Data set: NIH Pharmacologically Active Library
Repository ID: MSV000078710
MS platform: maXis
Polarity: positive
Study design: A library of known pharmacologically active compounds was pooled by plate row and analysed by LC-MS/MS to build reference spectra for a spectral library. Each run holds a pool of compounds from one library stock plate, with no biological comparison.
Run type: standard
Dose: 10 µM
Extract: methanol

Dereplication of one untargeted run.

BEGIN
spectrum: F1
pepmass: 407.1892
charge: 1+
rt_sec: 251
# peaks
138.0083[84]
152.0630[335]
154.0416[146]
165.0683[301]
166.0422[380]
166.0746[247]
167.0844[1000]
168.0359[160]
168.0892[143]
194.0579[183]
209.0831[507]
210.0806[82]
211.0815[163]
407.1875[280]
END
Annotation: C25H27ClN2O, seen as [M+H]+; assigned to OC(CN1CCN(c2cccc(Cl)c2)CC1)C(c1ccccc1)c1ccccc1. Likely class: Benzene and substituted derivatives.
Fragment ions: 138.0083 C7H5ClN+ | 154.0416 C8H9ClN+ | 165.0683 C13H9+ | 166.0422 C9H9ClN+ | 167.0844 C13H11+ (piece *C(c1ccccc1)c1ccccc1) | 194.0579 C13H8NO+ | 209.0831 C11H14ClN2+ (piece *CN1CCN(c2cccc(Cl)c2)CC1) | 407.1875 C25H28ClN2O+ (precursor)
Ranked candidates for C25H27ClN2O [M+H]+: OC(CN1CCN(c2cccc(Cl)c2)CC1)C(c1ccccc1)c1ccccc1 0.93 | none of these 0.07

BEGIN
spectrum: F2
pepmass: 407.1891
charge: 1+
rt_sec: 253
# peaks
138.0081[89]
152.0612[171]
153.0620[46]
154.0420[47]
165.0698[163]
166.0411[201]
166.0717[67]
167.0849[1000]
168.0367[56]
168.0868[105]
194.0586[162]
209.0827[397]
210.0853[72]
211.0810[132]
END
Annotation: C25H27ClN2O, seen as [M+H]+; assigned to OC(CN1CCN(c2cccc(Cl)c2)CC1)C(c1ccccc1)c1ccccc1.
Fragment ions: 154.0420 C8H9ClN+ | 165.0698 C13H9+ | 166.0411 C9H9ClN+ | 167.0849 C13H11+ (piece *C(c1ccccc1)c1ccccc1) | 194.0586 C13H8NO+ | 209.0827 C11H14ClN2+ (piece *CN1CCN(c2cccc(Cl)c2)CC1)
Ranked candidates for C25H27ClN2O [M+H]+: OC(CN1CCN(c2cccc(Cl)c2)CC1)C(c1ccccc1)c1ccccc1 0.94 | none of these 0.06

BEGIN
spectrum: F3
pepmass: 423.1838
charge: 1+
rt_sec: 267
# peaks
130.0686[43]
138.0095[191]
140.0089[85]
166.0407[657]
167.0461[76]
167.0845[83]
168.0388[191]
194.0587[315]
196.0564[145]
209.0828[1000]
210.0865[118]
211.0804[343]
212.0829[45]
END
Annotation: Likely formula C25H27ClN2O2 ([M+H]+, ion C25H28ClN2O2+).
Fragment ions: 138.0095 C7H5ClN+ | 166.0407 C9H9ClN+ | 194.0587 C13H8NO+ | 209.0828 C11H14ClN2+

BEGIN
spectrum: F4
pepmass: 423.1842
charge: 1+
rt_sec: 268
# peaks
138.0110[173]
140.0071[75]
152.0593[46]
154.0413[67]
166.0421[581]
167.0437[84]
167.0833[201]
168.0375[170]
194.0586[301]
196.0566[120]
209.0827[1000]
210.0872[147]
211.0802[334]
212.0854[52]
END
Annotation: Likely formula C25H27ClN2O2 ([M+H]+, ion C25H28ClN2O2+).
Fragment ions: 138.0110 C7H5ClN+ | 154.0413 C8H9ClN+ | 166.0421 C9H9ClN+ | 194.0586 C13H8NO+ | 209.0827 C11H14ClN2+

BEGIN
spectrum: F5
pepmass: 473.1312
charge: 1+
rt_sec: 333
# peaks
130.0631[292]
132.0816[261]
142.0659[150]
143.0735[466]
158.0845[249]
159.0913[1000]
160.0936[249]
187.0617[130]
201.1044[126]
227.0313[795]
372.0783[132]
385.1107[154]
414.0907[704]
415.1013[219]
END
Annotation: C22H18F6N2O3, seen as [M+H]+; assigned to CC(=O)NC(Cc1c[nH]c2ccccc12)C(=O)OCc1cc(C(F)(F)F)cc(C(F)(F)F)c1.
Fragment ions: 130.0631 C9H8N+ indolylmethyl (quinolinium) | 414.0907 C20H14F6NO2+
Ranked candidates for C22H18F6N2O3 [M+H]+: CC(=O)NC(Cc1c[nH]c2ccccc12)C(=O)OCc1cc(C(F)(F)F)cc(C(F)(F)F)c1 0.91 | none of these 0.09

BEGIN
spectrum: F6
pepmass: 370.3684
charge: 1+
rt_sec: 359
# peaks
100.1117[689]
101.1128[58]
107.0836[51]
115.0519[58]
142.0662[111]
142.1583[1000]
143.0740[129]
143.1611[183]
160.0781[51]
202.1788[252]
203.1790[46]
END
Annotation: Likely formula C23H47NO2 ([M+H]+, ion C23H48NO2+).
Fragment ions: 100.1117 C6H14N+ | 107.0836 C8H11+ | 142.1583 C9H20N+ | 202.1788 C11H24NO2+ | 203.1790 C15H23+
Ranked candidates for C23H47NO2 [M+H]+: CCCCCCCCCCCCOC(=O)CCN(CCCC)CCCC (in silico) 0.15 | none of these 0.85

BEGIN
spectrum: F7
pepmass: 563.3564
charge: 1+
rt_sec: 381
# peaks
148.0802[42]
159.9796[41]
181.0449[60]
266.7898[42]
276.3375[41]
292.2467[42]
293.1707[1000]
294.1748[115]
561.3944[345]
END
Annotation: The ion is C30H52NaO8+.
Fragment ions: 181.0449 C7H10NaO4+

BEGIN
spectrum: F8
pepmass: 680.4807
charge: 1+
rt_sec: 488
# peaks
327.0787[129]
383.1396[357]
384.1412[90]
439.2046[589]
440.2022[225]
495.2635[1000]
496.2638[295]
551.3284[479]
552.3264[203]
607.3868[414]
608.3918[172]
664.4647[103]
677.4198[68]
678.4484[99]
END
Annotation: The ion is C42H67NO4P+. Likely class: Organic phosphoric acids and derivatives.
Fragment ions: 383.1396 C22H24O4P+ | 439.2046 C26H32O4P+ | 440.2022 C25H31NO4P+ | 495.2635 C30H40O4P+ | 496.2638 C29H39NO4P+ | 551.3284 C34H48O4P+ | 552.3264 C33H47NO4P+ | 607.3868 C38H56O4P+
